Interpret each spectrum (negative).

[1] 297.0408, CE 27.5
297.041; 100 "C16H9O6- precursor"
269.046; 35 "C15H9O5- loss of CO"
59.014; 10
282.053; 8
133.030; 7 "C8H5O2- loss of C8H4O4"
267.030; 5
268.038; 5 "C15H8O5-•"
239.035; 5
241.051; 3 "C14H9O4- loss of C2O2"
119.051; 3
211.040; 3 "C13H7O3- loss of C3H2O3"
270.049; 3
63.024; 3 "C5H3-"
183.046; 3 "C12H7O2- loss of C4H2O4"
Annotation: Ion C16H9O6-, likely [M-H]- of C16H10O6; structure open. Likely class: Isoflavonoids. Confidence 0.98.

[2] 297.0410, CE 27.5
297.041; 100 "C16H9O6- precursor"
282.017; 56
226.027; 45
281.010; 24
198.032; 20
182.037; 12
254.022; 10
158.038; 10 "C10H6O2-•"
202.027; 9 "C11H6O4-•"
154.043; 6 "C11H6O-•"
160.017; 6
161.025; 5 "C9H5O3- loss of C7H4O3"
169.030; 5
185.025; 5
Annotation: Ion C16H9O6-, likely [M-H]- of C16H10O6; structure open. Confidence 0.97.

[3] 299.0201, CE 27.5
299.021; 100 "C15H7O7- precursor"
271.025; 79
199.040; 14 "C12H7O3- loss of C3O4"
165.019; 9
133.028; 9
171.045; 7
227.035; 7 "C13H7O4- loss of C2O3"
243.030; 7 "C13H7O5- loss of C2O2"
272.029; 6
215.035; 6 "C12H7O4- loss of C3O3"
201.020; 6
151.002; 5
109.028; 5
65.002; 4
Annotation: The ion is C15H7O7-. Likely class: Isoflavonoids. Confidence 1.00.

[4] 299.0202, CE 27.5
299.020; 100 "C15H7O7- precursor"
271.025; 98
243.030; 18 "C13H7O5- loss of C2O2"
284.033; 17
227.035; 11 "C13H7O4- loss of C2O3"
151.004; 9
59.014; 9
199.040; 8 "C12H7O3- loss of C3O4"
256.038; 8
272.029; 8
135.009; 7
255.030; 6
107.014; 5
215.035; 5 "C12H7O4- loss of C3O3"
Annotation: The ion is C15H7O7-. Likely class: Isoflavonoids. Confidence 1.00.

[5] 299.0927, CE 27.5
299.092; 100 "C17H15O5- precursor"
133.066; 99 "C9H9O- loss of C8H6O4"
145.066; 87 "C10H9O- loss of C7H6O4"
163.077; 76 "C10H11O2- loss of C7H4O3"
135.009; 68
153.020; 44 "C7H5O4- loss of C10H10O"
91.019; 39
284.033; 19
59.014; 12 "C2H3O2-"
217.003; 12
271.025; 7
146.069; 5
134.070; 5
164.080; 4
Annotation: The ion is C17H15O5-. Confidence 1.00.

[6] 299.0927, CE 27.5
299.092; 100 "C17H15O5- precursor"
133.066; 99 "C9H9O- loss of C8H6O4"
145.066; 87 "C10H9O- loss of C7H6O4"
163.077; 76 "C10H11O2- loss of C7H4O3"
135.009; 68
153.020; 44 "C7H5O4- loss of C10H10O"
91.019; 39
284.033; 19
59.014; 12 "C2H3O2-"
217.003; 12
271.025; 7
146.069; 5
134.070; 5
164.080; 4
Annotation: The ion is C17H15O5-. Confidence 1.00.

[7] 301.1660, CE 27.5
183.139; 100 "C11H19O2- loss of C4H6O4"
301.166; 10 "C15H25O6- precursor"
184.142; 5
165.129; 5 "C11H17O- loss of C4H8O5"
227.129; 5 "C12H19O4- loss of C3H6O2"
209.119; 3
Annotation: Ion C15H25O6-, likely [M-H]- of C15H26O6; structure open. Confidence 0.99.

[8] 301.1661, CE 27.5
183.139; 100 "C11H19O2- loss of C4H6O4"
301.166; 10 "C15H25O6- precursor"
184.143; 5
227.129; 5 "C12H19O4- loss of C3H6O2"
165.129; 4 "C11H17O- loss of C4H8O5"
209.118; 4
151.004; 3
149.025; 2
107.014; 2
134.038; 1
59.014; 1
121.030; 1
Annotation: Ion C15H25O6-, likely [M-H]- of C15H26O6; structure open. Confidence 0.99.

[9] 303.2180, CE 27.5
59.014; 100 "C2H3O2-"
101.061; 59 "C5H9O2-"
303.218; 49 "C16H31O5- precursor"
71.050; 11 "C4H7O-"
243.196; 7 "C14H27O3- loss of C2H4O2"
83.050; 6 "C5H7O-"
285.208; 5 "C16H29O4- loss of H2O"
141.129; 5 "C9H17O- loss of C7H14O4"
57.034; 4
125.024; 3
225.186; 3
137.024; 2
81.035; 2
99.045; 2
Annotation: Ion C16H31O5-, likely [M-H]- of C16H32O5; structure open. Likely class: Fatty Acyls. Confidence 0.75.

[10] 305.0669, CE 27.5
125.025; 100 "C6H5O3- (piece *c1cc(O)c(O)c(O)c1)"
305.067; 60 "C15H13O7- precursor"
137.025; 31 "C7H5O3- loss of C8H8O4"
167.035; 23 "C8H7O4- loss of C7H6O3"
139.040; 22 "C7H7O3- loss of C8H6O4"
179.035; 21 "C9H7O4- (piece *C1Oc2cc(O)cc(O)c2CC1O)"
165.019; 20 "C8H5O4- loss of C7H8O3"
109.030; 18 "C6H5O2- loss of C9H8O5"
219.066; 17 "C12H11O4- loss of C3H2O3"
221.046; 9 "C11H9O5- loss of C4H4O2"
57.035; 8 "C3H5O-"
123.009; 7
164.012; 7
261.077; 7 "C14H13O5- loss of CO2"
Annotation: [M-H]- of Epigallocatechin (C15H14O7); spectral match. Oc1cc(O)c2c(c1)OC(c1cc(O)c(O)c(O)c1)C(O)C2 No standard was run, so an isomer is possible. Belongs to Flavonoids.

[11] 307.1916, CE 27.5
289.181; 100 "C18H25O3- loss of H2O"
119.050; 90 "C8H7O- loss of C10H20O3"
307.192; 86 "C18H27O4- precursor"
245.191; 30 "C17H25O- loss of CH2O3"
279.067; 26
145.030; 22 "C9H5O2- loss of C9H22O2"
199.134; 14 "C11H19O3- loss of C7H8O"
123.082; 14 "C8H11O- loss of C10H16O3"
209.119; 14 "C12H17O3- loss of C6H10O"
185.118; 11 "C10H17O3- loss of C8H10O"
290.185; 11
191.144; 10 "C13H19O- loss of C5H8O3"
123.046; 9 "C7H7O2- loss of C11H20O2"
125.097; 9 "C8H13O- loss of C10H14O3"
Annotation: The ion is C18H27O4-. Confidence 1.00.

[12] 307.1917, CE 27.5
289.181; 100 "C18H25O3- loss of H2O"
109.066; 14 "C7H9O- loss of C11H18O3"
307.192; 13 "C18H27O4- precursor"
290.185; 9
111.045; 7 "C6H7O2- loss of C12H20O2"
245.191; 6 "C17H25O- loss of CH2O3"
71.050; 6 "C4H7O-"
59.014; 5 "C2H3O2-"
195.139; 4
127.077; 3
167.107; 2
287.166; 2
123.082; 2
143.108; 2
Annotation: The ion is C18H27O4-. Confidence 1.00.

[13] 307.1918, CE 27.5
289.181; 100 "C18H25O3- loss of H2O"
307.192; 49 "C18H27O4- precursor"
245.191; 45 "C17H25O- loss of CH2O3"
209.119; 32 "C12H17O3- loss of C6H10O"
185.119; 23 "C10H17O3- loss of C8H10O"
191.145; 21 "C13H19O- loss of C5H8O3"
163.113; 18 "C11H15O- loss of C7H12O3"
125.097; 18 "C8H13O- loss of C10H14O3"
207.103; 12 "C12H15O3- loss of C6H12O"
137.097; 11 "C9H13O- loss of C9H14O3"
225.114; 11 "C12H17O4- loss of C6H10"
290.185; 11
97.066; 9 "C6H9O-"
123.045; 9 "C7H7O2- loss of C11H20O2"
Annotation: The ion is C18H27O4-. Confidence 1.00.

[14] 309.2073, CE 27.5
209.119; 100 "C12H17O3- loss of C6H12O"
171.103; 93 "C9H15O3- loss of C9H14O"
185.119; 91 "C10H17O3- loss of C8H12O"
309.207; 71 "C18H29O4- precursor"
291.196; 69
165.129; 52 "C11H17O- loss of C7H12O3"
155.108; 46 "C9H15O2- loss of C9H14O2"
209.154; 44 "C13H21O2- loss of C5H8O2"
151.113; 42 "C10H15O- loss of C8H14O3"
181.124; 38 "C11H17O2- loss of C7H12O2"
57.034; 28 "C3H5O-"
151.077; 28 "C9H11O2- loss of C9H18O2"
59.014; 28 "C2H3O2-"
125.097; 26 "C8H13O- loss of C10H16O3"
Annotation: The ion is C18H29O4-. Confidence 1.00.

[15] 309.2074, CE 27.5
165.129; 100 "C11H17O- loss of C7H12O3"
183.139; 47 "C11H19O2- loss of C7H10O2"
97.066; 11 "C6H9O-"
111.082; 9 "C7H11O- loss of C11H18O3"
166.132; 6
209.119; 5 "C12H17O3- loss of C6H12O"
96.960; 4
163.113; 4
83.050; 4
309.208; 3 "C18H29O4- precursor"
209.155; 3
95.051; 2
147.118; 2
152.085; 2
Annotation: The ion is C18H29O4-. Confidence 1.00.

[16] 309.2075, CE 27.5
171.103; 100 "C9H15O3- loss of C9H14O"
309.207; 40 "C18H29O4- precursor"
291.197; 39 "C18H27O3- loss of H2O"
137.097; 34 "C9H13O- loss of C9H16O3"
185.118; 25 "C10H17O3- loss of C8H12O"
197.119; 16 "C11H17O3- loss of C7H12O"
119.087; 13 "C9H11- loss of C9H18O4"
209.154; 10 "C13H21O2- loss of C5H8O2"
213.113; 9 "C11H17O4- loss of C7H12"
273.187; 9 "C18H25O2- loss of 2 H2O"
125.097; 8 "C8H13O- loss of C10H16O3"
69.035; 7 "C4H5O-"
201.114; 7 "C10H17O4- loss of C8H12"
183.102; 6 "C10H15O3- loss of C8H14O"
Annotation: The ion is C18H29O4-. Likely class: Fatty Acyls. Confidence 1.00.

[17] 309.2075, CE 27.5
309.207; 100 "C18H29O4- precursor"
291.197; 51 "C18H27O3- loss of H2O"
211.134; 6 "C12H19O3- loss of C6H10O"
247.207; 6 "C17H27O- loss of CH2O3"
165.129; 5 "C11H17O- loss of C7H12O3"
292.200; 5
69.884; 4
181.124; 4 "C11H17O2- loss of C7H12O2"
195.139; 4 "C12H19O2- loss of C6H10O2"
273.186; 3 "C18H25O2- loss of 2 H2O"
113.097; 3 "C7H13O- loss of C11H16O3"
97.066; 2 "C6H9O-"
141.092; 2 "C8H13O2- loss of C10H16O2"
193.124; 2 "C12H17O2- loss of C6H12O2"
Annotation: The ion is C18H29O4-. Confidence 1.00.

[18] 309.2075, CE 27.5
165.129; 100 "C11H17O- loss of C7H12O3"
111.082; 11 "C7H11O- loss of C11H18O3"
209.118; 7 "C12H17O3- loss of C6H12O"
166.132; 6
183.139; 6 "C11H19O2- loss of C7H10O2"
57.035; 4 "C3H5O-"
69.035; 4 "C4H5O-"
191.108; 3
209.155; 3
59.014; 3
221.154; 2
281.175; 2
151.076; 2
309.207; 2 "C18H29O4- precursor"
Annotation: The ion is C18H29O4-. Confidence 1.00.

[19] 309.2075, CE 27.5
197.119; 100 "C11H17O3- loss of C7H12O"
309.207; 36 "C18H29O4- precursor"
111.082; 30 "C7H11O- loss of C11H18O3"
291.197; 20 "C18H27O3- loss of H2O"
211.134; 11 "C12H19O3- loss of C6H10O"
198.122; 7
263.201; 7
169.123; 5 "C10H17O2- loss of C8H12O2"
199.134; 5 "C11H19O3- loss of C7H10O"
171.103; 4 "C9H15O3- loss of C9H14O"
127.077; 3
209.154; 3
265.182; 3
137.097; 3
Annotation: The ion is C18H29O4-. Confidence 1.00.

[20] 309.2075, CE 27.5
291.197; 100 "C18H27O3- loss of H2O"
211.134; 60 "C12H19O3- loss of C6H10O"
309.207; 16 "C18H29O4- precursor"
121.103; 10 "C9H13- loss of C9H16O4"
171.103; 9 "C9H15O3- loss of C9H14O"
185.118; 8 "C10H17O3- loss of C8H12O"
292.200; 8
125.097; 7 "C8H13O- loss of C10H16O3"
59.014; 7 "C2H3O2-"
212.137; 5
137.098; 5 "C9H13O- loss of C9H16O3"
197.119; 5 "C11H17O3- loss of C7H12O"
97.030; 4
57.035; 2
Annotation: The ion is C18H29O4-. Likely class: Fatty Acyls. Confidence 1.00.

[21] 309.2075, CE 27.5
197.119; 100 "C11H17O3- loss of C7H12O"
309.207; 40 "C18H29O4- precursor"
111.082; 38 "C7H11O- loss of C11H18O3"
291.197; 25 "C18H27O3- loss of H2O"
211.135; 10 "C12H19O3- loss of C6H10O"
169.123; 9 "C10H17O2- loss of C8H12O2"
209.155; 8 "C13H21O2- loss of C5H8O2"
198.122; 6
199.134; 5 "C11H19O3- loss of C7H10O"
265.181; 5 "C16H25O3- loss of C2H4O"
171.103; 4 "C9H15O3- loss of C9H14O"
59.014; 3
152.085; 3
227.129; 3
Annotation: The ion is C18H29O4-. Confidence 1.00.

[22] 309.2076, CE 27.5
291.197; 100 "C18H27O3- loss of H2O"
309.207; 84 "C18H29O4- precursor"
155.108; 55 "C9H15O2- loss of C9H14O2"
171.103; 52 "C9H15O3- loss of C9H14O"
137.097; 49 "C9H13O- loss of C9H16O3"
83.050; 31 "C5H7O-"
193.123; 29 "C12H17O2- loss of C6H12O2"
84.022; 12
80.027; 12 "C5H4O-•"
292.201; 10
139.113; 10 "C9H15O- loss of C9H14O3"
247.207; 9 "C17H27O- loss of CH2O3"
265.218; 9 "C17H29O2- loss of CO2"
153.092; 9 "C9H13O2- loss of C9H16O2"
Annotation: The ion is C18H29O4-. Confidence 1.00.

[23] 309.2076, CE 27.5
291.197; 100 "C18H27O3- loss of H2O"
309.207; 93 "C18H29O4- precursor"
209.155; 88 "C13H21O2- loss of C5H8O2"
152.084; 57 "C9H12O2-•"
151.077; 48 "C9H11O2- loss of C9H18O2"
151.040; 29 "C8H7O3- loss of C10H22O"
197.118; 20 "C11H17O3- loss of C7H12O"
265.181; 17 "C16H25O3- loss of C2H4O"
252.101; 13
171.102; 11 "C9H15O3- loss of C9H14O"
99.009; 10 "C4H3O3-"
292.200; 9
184.075; 8
247.207; 8 "C17H27O- loss of CH2O3"
Annotation: The ion is C18H29O4-. Confidence 1.00.

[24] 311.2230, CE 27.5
311.223; 100 "C18H31O4- precursor"
171.103; 67 "C9H15O3- loss of C9H16O"
293.213; 28 "C18H29O3- loss of H2O"
139.113; 16 "C9H15O- loss of C9H16O3"
185.119; 15 "C10H17O3- loss of C8H14O"
201.113; 10 "C10H17O4- loss of C8H14"
183.103; 8 "C10H15O3- loss of C8H16O"
59.014; 7 "C2H3O2-"
275.202; 6 "C18H27O2- loss of 2 H2O"
127.113; 6 "C8H15O- loss of C10H16O3"
211.134; 4 "C12H19O3- loss of C6H12O"
172.107; 3
125.097; 3 "C8H13O- loss of C10H18O3"
155.108; 3 "C9H15O2- loss of C9H16O2"
Annotation: The ion is C18H31O4-. Confidence 1.00.

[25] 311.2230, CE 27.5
311.223; 100 "C18H31O4- precursor"
171.103; 56 "C9H15O3- loss of C9H16O"
293.212; 18 "C18H29O3- loss of H2O"
201.114; 9 "C10H17O4- loss of C8H14"
185.118; 9 "C10H17O3- loss of C8H14O"
139.113; 9 "C9H15O- loss of C9H16O3"
59.014; 8 "C2H3O2-"
211.134; 8 "C12H19O3- loss of C6H12O"
275.201; 6 "C18H27O2- loss of 2 H2O"
127.113; 5 "C8H15O- loss of C10H16O3"
197.119; 4 "C11H17O3- loss of C7H14O"
125.097; 3 "C8H13O- loss of C10H18O3"
155.108; 3 "C9H15O2- loss of C9H16O2"
172.106; 3
Annotation: The ion is C18H31O4-. Confidence 1.00.

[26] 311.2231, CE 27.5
311.223; 100 "C18H31O4- precursor"
201.114; 46 "C10H17O4- loss of C8H14"
183.139; 15 "C11H19O2- loss of C7H12O2"
59.014; 9 "C2H3O2-"
171.103; 8 "C9H15O3- loss of C9H16O"
293.212; 8 "C18H29O3- loss of H2O"
58.006; 6
127.077; 5 "C7H11O2- loss of C11H20O2"
127.113; 5 "C8H15O- loss of C10H16O3"
213.151; 4 "C12H21O3- loss of C6H10O"
125.097; 4 "C8H13O- loss of C10H18O3"
275.201; 4 "C18H27O2- loss of 2 H2O"
241.144; 3 "C13H21O4- loss of C5H10"
155.108; 3 "C9H15O2- loss of C9H16O2"
Annotation: The ion is C18H31O4-. Likely class: Fatty Acyls. Confidence 1.00.

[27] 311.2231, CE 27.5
311.223; 100 "C18H31O4- precursor"
201.114; 46 "C10H17O4- loss of C8H14"
183.139; 15 "C11H19O2- loss of C7H12O2"
59.014; 9 "C2H3O2-"
171.103; 8 "C9H15O3- loss of C9H16O"
293.212; 8 "C18H29O3- loss of H2O"
58.006; 6
127.077; 5 "C7H11O2- loss of C11H20O2"
127.113; 5 "C8H15O- loss of C10H16O3"
213.151; 4 "C12H21O3- loss of C6H10O"
125.097; 4 "C8H13O- loss of C10H18O3"
275.201; 4 "C18H27O2- loss of 2 H2O"
241.144; 3 "C13H21O4- loss of C5H10"
155.108; 3 "C9H15O2- loss of C9H16O2"
Annotation: The ion is C18H31O4-. Likely class: Fatty Acyls. Confidence 1.00.

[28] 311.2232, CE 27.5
311.223; 100 "C18H31O4- precursor"
171.103; 41 "C9H15O3- loss of C9H16O"
293.213; 36 "C18H29O3- loss of H2O"
139.113; 21 "C9H15O- loss of C9H16O3"
59.014; 8 "C2H3O2-"
113.097; 6 "C7H13O- loss of C11H18O3"
211.135; 5 "C12H19O3- loss of C6H12O"
294.216; 4
119.050; 3 "C8H7O- loss of C10H24O3"
185.119; 3 "C10H17O3- loss of C8H14O"
201.113; 3 "C10H17O4- loss of C8H14"
121.103; 3 "C9H13- loss of C9H18O4"
275.202; 3 "C18H27O2- loss of 2 H2O"
57.034; 2 "C3H5O-"
Annotation: The ion is C18H31O4-. Likely class: Fatty Acyls. Confidence 1.00.

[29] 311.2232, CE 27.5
311.223; 100 "C18H31O4- precursor"
293.212; 22 "C18H29O3- loss of H2O"
211.134; 19 "C12H19O3- loss of C6H12O"
267.139; 18
171.103; 13 "C9H15O3- loss of C9H16O"
199.077; 12
59.014; 10 "C2H3O2-"
183.046; 8
129.093; 7 "C7H13O2- loss of C11H18O2"
197.118; 7 "C11H17O3- loss of C7H14O"
181.124; 6 "C11H17O2- loss of C7H14O2"
113.098; 4 "C7H13O- loss of C11H18O3"
139.113; 4 "C9H15O- loss of C9H16O3"
251.110; 4
Annotation: The ion is C18H31O4-. Likely class: Fatty Acyls. Confidence 1.00.

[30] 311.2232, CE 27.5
59.014; 100 "C2H3O2-"
311.224; 77 "C18H31O4- precursor"
267.197; 18 "C16H27O3- loss of C2H4O"
293.184; 11
114.020; 6
296.033; 4
251.114; 3
58.030; 3
70.030; 3
96.009; 3
131.047; 3
165.092; 3
157.087; 3
293.214; 3
Annotation: The ion is C18H31O4-. Confidence 0.98.

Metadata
Study organism: Rhynchosia volubilis
Acquired on: Q Exactive
Title: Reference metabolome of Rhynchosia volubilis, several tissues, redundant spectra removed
